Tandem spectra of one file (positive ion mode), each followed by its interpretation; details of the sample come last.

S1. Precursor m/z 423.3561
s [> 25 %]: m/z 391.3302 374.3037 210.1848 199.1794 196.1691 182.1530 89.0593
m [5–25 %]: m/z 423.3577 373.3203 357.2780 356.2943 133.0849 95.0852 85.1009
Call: Composition C25H47N2O3+; not identified further. (p = 0.94). Retention 10.2 min.
Peak formulas, by exact mass: 85.1009 = C6H13+ | 95.0852 = C7H11+ | 182.1530 = C11H20NO+ | 196.1691 = C12H22NO+ | 199.1794 = C11H23N2O+ | 210.1848 = C13H24NO+ | 356.2943 = C24H38NO+ | 373.3203 = C24H41N2O+ | 374.3037 = C24H40NO2+ | 391.3302 = C24H43N2O2+ | 423.3577 = C25H47N2O3+ (precursor)

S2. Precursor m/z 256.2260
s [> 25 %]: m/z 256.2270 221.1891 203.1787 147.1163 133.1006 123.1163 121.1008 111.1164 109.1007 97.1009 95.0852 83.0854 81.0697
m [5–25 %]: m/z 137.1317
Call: Composition C15H30NO2+; not identified further. (p = 0.99). Retention 9.5 min.
Peak formulas, by exact mass: 81.0697 = C6H9+ | 83.0854 = C6H11+ | 95.0852 = C7H11+ | 97.1009 = C7H13+ | 109.1007 = C8H13+ | 111.1164 = C8H15+ | 121.1008 = C9H13+ | 123.1163 = C9H15+ | 133.1006 = C10H13+ | 137.1317 = C10H17+ | 203.1787 = C15H23+ | 221.1891 = C15H25O+ | 256.2270 = C15H30NO2+ (precursor)

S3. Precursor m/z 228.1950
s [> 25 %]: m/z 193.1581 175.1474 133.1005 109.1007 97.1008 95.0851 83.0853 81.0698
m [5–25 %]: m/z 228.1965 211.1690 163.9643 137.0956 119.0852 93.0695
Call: Composition C13H26NO2+; not identified further. Likely class: Fatty Acyls. (p = 1.00). Retention 9.5 min.
Peak formulas, by exact mass: 81.0698 = C6H9+ | 83.0853 = C6H11+ | 93.0695 = C7H9+ | 95.0851 = C7H11+ | 97.1008 = C7H13+ | 109.1007 = C8H13+ | 119.0852 = C9H11+ | 133.1005 = C10H13+ | 175.1474 = C13H19+ | 193.1581 = C13H21O+ | 211.1690 = C13H23O2+ | 228.1965 = C13H26NO2+ (precursor)

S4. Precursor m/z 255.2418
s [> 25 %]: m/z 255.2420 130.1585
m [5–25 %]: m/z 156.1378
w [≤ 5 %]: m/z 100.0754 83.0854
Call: Likely formula C15H30N2O ([M+H]+, ion C15H31N2O+). Likely class: Organic carbonic acids and derivatives. (p = 0.99). Retention 10.3 min.
Possible structures for C15H30N2O [M+H]+ (probability): 1,1-dibutyl-3-cyclohexylurea, CCCCN(CCCC)C(=O)NC1CCCCC1 25% | 3-cyclohexyl-1,1-bis(2-methylpropyl)urea, CC(C)CN(CC(C)C)C(=O)NC1CCCCC1 17% | not listed 58%
Peak formulas, by exact mass: 130.1585 = C8H20N+ | 156.1378 = C9H18NO+ | 255.2420 = C15H31N2O+ (precursor)

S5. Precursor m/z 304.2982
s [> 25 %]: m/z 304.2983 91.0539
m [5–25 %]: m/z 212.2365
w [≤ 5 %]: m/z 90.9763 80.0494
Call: Benzododecinium, CCCCCCCCCCCC[N+](C)(C)Cc1ccccc1 or a close isomer (C21H38N, [M]+). Likely class: Benzene and substituted derivatives. (p = 0.97). Retention 10.4 min.
Possible structures for C21H38N [M]+ (probability): Benzododecinium, CCCCCCCCCCCC[N+](C)(C)Cc1ccccc1 97% | not listed 3%
Peak formulas, by exact mass: 80.0494 = C5H6N+ | 91.0539 = C7H7+ | 212.2365 = C14H30N+ | 304.2983 = C21H38N+ (precursor)

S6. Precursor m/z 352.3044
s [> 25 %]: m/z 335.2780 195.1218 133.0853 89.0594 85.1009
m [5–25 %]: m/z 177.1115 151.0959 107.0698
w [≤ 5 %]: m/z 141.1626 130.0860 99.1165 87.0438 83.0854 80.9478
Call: Likely formula C18H38O5 ([M+NH4]+, ion C18H42NO5+). Likely class: Organooxygen compounds. (p = 0.99). Retention 10.2 min.
Possible structures for C18H38O5 [M+NH4]+ (probability): 2-[2-[2-(2-decoxyethoxy)ethoxy]ethoxy]ethanol, CCCCCCCCCCOCCOCCOCCOCCO 37% | 2-[2-[2-[2-(8-methylnonoxy)ethoxy]ethoxy]ethoxy]ethanol, CC(C)CCCCCCCOCCOCCOCCOCCO 5% | not listed 58%
Peak formulas, by exact mass: 85.1009 = C6H13+ | 107.0698 = C4H11O3+ | 151.0959 = C6H15O4+ | 195.1218 = C8H19O5+ | 335.2780 = C18H39O5+

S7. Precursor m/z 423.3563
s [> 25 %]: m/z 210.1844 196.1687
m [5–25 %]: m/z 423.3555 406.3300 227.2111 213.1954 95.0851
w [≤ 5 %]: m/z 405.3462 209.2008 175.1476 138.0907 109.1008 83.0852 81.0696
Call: Composition C25H47N2O3+; not identified further. (p = 0.95). Retention 10.0 min.
Peak formulas, by exact mass: 81.0696 = C6H9+ | 95.0851 = C7H11+ | 196.1687 = C12H22NO+ | 210.1844 = C13H24NO+ | 213.1954 = C12H25N2O+ | 227.2111 = C13H27N2O+ | 406.3300 = C25H44NO3+ | 423.3555 = C25H47N2O3+ (precursor)

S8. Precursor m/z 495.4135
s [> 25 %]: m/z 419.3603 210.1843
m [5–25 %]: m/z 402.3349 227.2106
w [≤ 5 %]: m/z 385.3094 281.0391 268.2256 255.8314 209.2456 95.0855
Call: Best ion formula, uncertain: C29H55N2O4+. (p = 0.84). Retention 10.5 min.
Possible structures for C29H54N2O4 [M+H]+ (probability): CC(C)OC1CCC2(CC1)CN(CCOCC(C)OCCN1CCC3(CC1)CC(OC(C)C)C3)C2 13% | not listed 87%
Peak formulas, by exact mass: 210.1843 = C13H24NO+ | 227.2106 = C13H27N2O+ | 268.2256 = C16H30NO2+ | 402.3349 = C26H44NO2+ | 419.3603 = C26H47N2O2+

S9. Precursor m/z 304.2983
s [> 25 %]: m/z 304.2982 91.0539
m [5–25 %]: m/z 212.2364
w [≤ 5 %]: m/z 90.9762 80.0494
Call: Benzododecinium, CCCCCCCCCCCC[N+](C)(C)Cc1ccccc1 or a close isomer (C21H38N, [M]+). Likely class: Benzene and substituted derivatives. (p = 0.97). Retention 10.3 min.
Possible structures for C21H38N [M]+ (probability): Benzododecinium, CCCCCCCCCCCC[N+](C)(C)Cc1ccccc1 97% | not listed 3%
Peak formulas, by exact mass: 91.0539 = C7H7+ | 212.2364 = C14H30N+ | 304.2982 = C21H38N+ (precursor)

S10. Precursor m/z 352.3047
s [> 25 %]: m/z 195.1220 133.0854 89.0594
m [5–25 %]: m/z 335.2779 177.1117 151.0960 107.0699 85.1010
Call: Likely formula C18H38O5 ([M+NH4]+, ion C18H42NO5+). Likely class: Organooxygen compounds. (p = 0.98). Retention 10.3 min.
Possible structures for C18H38O5 [M+NH4]+ (probability): 2-[2-[2-(2-decoxyethoxy)ethoxy]ethoxy]ethanol, CCCCCCCCCCOCCOCCOCCOCCO 37% | 2-[2-[2-[2-(8-methylnonoxy)ethoxy]ethoxy]ethoxy]ethanol, CC(C)CCCCCCCOCCOCCOCCOCCO 5% | not listed 58%
Peak formulas, by exact mass: 85.1010 = C6H13+ | 107.0699 = C4H11O3+ | 151.0960 = C6H15O4+ | 195.1220 = C8H19O5+ | 335.2779 = C18H39O5+

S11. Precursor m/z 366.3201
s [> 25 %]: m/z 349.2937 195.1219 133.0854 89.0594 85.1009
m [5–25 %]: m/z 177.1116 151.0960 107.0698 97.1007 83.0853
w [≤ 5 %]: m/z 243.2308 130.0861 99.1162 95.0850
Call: Likely formula C19H40O5 ([M+NH4]+, ion C19H44NO5+). Likely class: Organooxygen compounds. (p = 0.98). Retention 10.3 min.
Possible structures for C19H40O5 [M+NH4]+ (probability): 2-[2-[2-(2-undecoxyethoxy)ethoxy]ethoxy]ethanol, CCCCCCCCCCCOCCOCCOCCOCCO 49% | not listed 51%
Peak formulas, by exact mass: 83.0853 = C6H11+ | 85.1009 = C6H13+ | 97.1007 = C7H13+ | 107.0698 = C4H11O3+ | 151.0960 = C6H15O4+ | 195.1219 = C8H19O5+ | 349.2937 = C19H41O5+

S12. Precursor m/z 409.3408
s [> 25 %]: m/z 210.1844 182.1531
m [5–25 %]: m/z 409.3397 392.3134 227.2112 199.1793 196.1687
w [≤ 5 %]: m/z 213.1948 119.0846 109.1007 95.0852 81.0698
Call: Composition C24H45N2O3+; not identified further. (p = 0.99). Retention 9.8 min.
Peak formulas, by exact mass: 95.0852 = C7H11+ | 182.1531 = C11H20NO+ | 196.1687 = C12H22NO+ | 199.1793 = C11H23N2O+ | 210.1844 = C13H24NO+ | 227.2112 = C13H27N2O+ | 392.3134 = C24H42NO3+ | 409.3397 = C24H45N2O3+ (precursor)

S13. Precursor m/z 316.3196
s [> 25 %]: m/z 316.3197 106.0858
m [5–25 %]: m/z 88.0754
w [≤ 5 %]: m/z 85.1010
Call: Composition C19H42NO2+; not identified further. (p = 1.00). Retention 9.7 min.
Peak formulas, by exact mass: 85.1010 = C6H13+ | 316.3197 = C19H42NO2+ (precursor)

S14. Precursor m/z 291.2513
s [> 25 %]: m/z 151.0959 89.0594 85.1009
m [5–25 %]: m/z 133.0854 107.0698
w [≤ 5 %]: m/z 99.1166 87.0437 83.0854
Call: Likely formula C16H34O4 ([M+H]+, ion C16H35O4+). Likely class: Organooxygen compounds. (p = 1.00). Retention 10.2 min.
Possible structures for C16H34O4 [M+H]+ (probability): 2-[2-(2-decoxyethoxy)ethoxy]ethanol, CCCCCCCCCCOCCOCCOCCO 30% | 2-[2-[2-(8-methylnonoxy)ethoxy]ethoxy]ethanol, CC(C)CCCCCCCOCCOCCOCCO 16% | 2-[2-[2-(7-methylnonoxy)ethoxy]ethoxy]ethanol, CCC(C)CCCCCCOCCOCCOCCO 6% | 2-[2-[2-(3-methylnonoxy)ethoxy]ethoxy]ethanol, CCCCCCC(C)CCOCCOCCOCCO 6% | not listed 42%
Peak formulas, by exact mass: 85.1009 = C6H13+ | 107.0698 = C4H11O3+ | 151.0959 = C6H15O4+

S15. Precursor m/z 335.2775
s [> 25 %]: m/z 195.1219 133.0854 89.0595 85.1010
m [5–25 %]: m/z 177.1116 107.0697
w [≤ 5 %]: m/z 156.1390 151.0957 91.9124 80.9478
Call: Composition C18H39O5+; not identified further. Likely class: Organooxygen compounds. (p = 1.00). Retention 10.2 min.
Peak formulas, by exact mass: 85.1010 = C6H13+ | 107.0697 = C4H11O3+ | 151.0957 = C6H15O4+ | 195.1219 = C8H19O5+

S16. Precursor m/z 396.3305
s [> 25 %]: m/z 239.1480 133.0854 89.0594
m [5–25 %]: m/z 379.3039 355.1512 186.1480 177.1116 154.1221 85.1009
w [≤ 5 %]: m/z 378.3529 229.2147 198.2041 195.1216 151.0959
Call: Likely formula C20H42O6 ([M+NH4]+, ion C20H46NO6+). Likely class: Organooxygen compounds. (p = 0.94). Retention 10.3 min.
Possible structures for C20H42O6 [M+NH4]+ (probability): 2-[2-[2-[2-(2-decoxyethoxy)ethoxy]ethoxy]ethoxy]ethanol, CCCCCCCCCCOCCOCCOCCOCCOCCO 52% | CCCCC(C)CCCCOCCOCCOCCOCCOCCO 6% | CCCCCCC(C)CCOCCOCCOCCOCCOCCO 5% | CC(C)CCCCCCCOCCOCCOCCOCCOCCO 4% | CCCCCC(C)CCCOCCOCCOCCOCCOCCO 4% | not listed 29%
Peak formulas, by exact mass: 85.1009 = C6H13+ | 89.0594 = C4H9O2+ | 133.0854 = C6H13O3+ | 154.1221 = C9H16NO+ | 177.1116 = C8H17O4+ | 186.1480 = C10H20NO2+ | 239.1480 = C10H23O6+ | 379.3039 = C20H43O6+

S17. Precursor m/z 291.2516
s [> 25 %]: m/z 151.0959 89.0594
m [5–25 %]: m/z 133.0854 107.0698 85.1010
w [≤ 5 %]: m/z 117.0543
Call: Likely formula C16H34O4 ([M+H]+, ion C16H35O4+). Likely class: Organooxygen compounds. (p = 0.99). Retention 10.3 min.
Possible structures for C16H34O4 [M+H]+ (probability): 2-[2-(2-decoxyethoxy)ethoxy]ethanol, CCCCCCCCCCOCCOCCOCCO 30% | 2-[2-[2-(8-methylnonoxy)ethoxy]ethoxy]ethanol, CC(C)CCCCCCCOCCOCCOCCO 16% | 2-[2-[2-(7-methylnonoxy)ethoxy]ethoxy]ethanol, CCC(C)CCCCCCOCCOCCOCCO 6% | 2-[2-[2-(3-methylnonoxy)ethoxy]ethoxy]ethanol, CCCCCCC(C)CCOCCOCCOCCO 6% | not listed 42%
Peak formulas, by exact mass: 85.1010 = C6H13+ | 107.0698 = C4H11O3+ | 151.0959 = C6H15O4+

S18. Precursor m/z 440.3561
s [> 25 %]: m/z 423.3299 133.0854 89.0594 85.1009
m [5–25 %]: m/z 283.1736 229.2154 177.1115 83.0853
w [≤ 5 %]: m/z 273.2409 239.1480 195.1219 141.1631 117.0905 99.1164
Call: Likely formula C22H46O7 ([M+NH4]+, ion C22H50NO7+). Likely class: Organooxygen compounds. (p = 1.00). Retention 10.1 min.
Possible structures for C22H46O7 [M+NH4]+ (probability): CCCCCCCCCCOCCOCCOCCOCCOCCOCCO 45% | CC(C)CCCCCCCOCCOCCOCCOCCOCCOCCO 6% | not listed 49%
Peak formulas, by exact mass: 83.0853 = C6H11+ | 85.1009 = C6H13+ | 89.0594 = C4H9O2+ | 133.0854 = C6H13O3+ | 141.1631 = C10H21+ | 177.1115 = C8H17O4+ | 229.2154 = C14H29O2+ | 283.1736 = C12H27O7+ | 423.3299 = C22H47O7+

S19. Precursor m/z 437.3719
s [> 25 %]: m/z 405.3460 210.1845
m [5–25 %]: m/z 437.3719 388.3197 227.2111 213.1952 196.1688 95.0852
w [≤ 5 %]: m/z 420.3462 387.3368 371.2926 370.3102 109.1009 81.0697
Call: Composition C26H49N2O3+; not identified further. (p = 0.97). Retention 10.4 min.
Peak formulas, by exact mass: 81.0697 = C6H9+ | 95.0852 = C7H11+ | 196.1688 = C12H22NO+ | 210.1845 = C13H24NO+ | 213.1952 = C12H25N2O+ | 227.2111 = C13H27N2O+ | 370.3102 = C25H40NO+ | 388.3197 = C25H42NO2+ | 405.3460 = C25H45N2O2+ | 420.3462 = C26H46NO3+ | 437.3719 = C26H49N2O3+ (precursor)

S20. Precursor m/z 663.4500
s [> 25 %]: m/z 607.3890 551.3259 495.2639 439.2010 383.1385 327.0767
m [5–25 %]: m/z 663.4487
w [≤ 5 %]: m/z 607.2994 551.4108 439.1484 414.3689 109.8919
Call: Neutral formula C42H63O4P ([M+H]+); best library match Tris(2,4-di-tert-butylphenyl)phosphate, SMILES CC(C)(C)c1ccc(OP(=O)(Oc2ccc(C(C)(C)C)cc2C(C)(C)C)Oc2ccc(C(C)(C)C)cc2C(C)(C)C)c(C(C)(C)C)c1. (Organic acids and derivatives > Organic phosphoric acids and derivatives). Retention 10.4 min.
Peak formulas, by exact mass: 383.1385 = C22H24O4P+ | 439.2010 = C26H32O4P+ | 495.2639 = C30H40O4P+ | 551.3259 = C34H48O4P+ | 607.3890 = C38H56O4P+ | 663.4487 = C42H64O4P+ (precursor)

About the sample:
Source given for the study: environmental samples
Instrument: Q Exactive
Run details: extract: solid phase extraction (PPL), methanol; material: soil dissolved organic matter; method: C18 reverse phase, positive mode, Q Exactive
Data set: Soil DOM
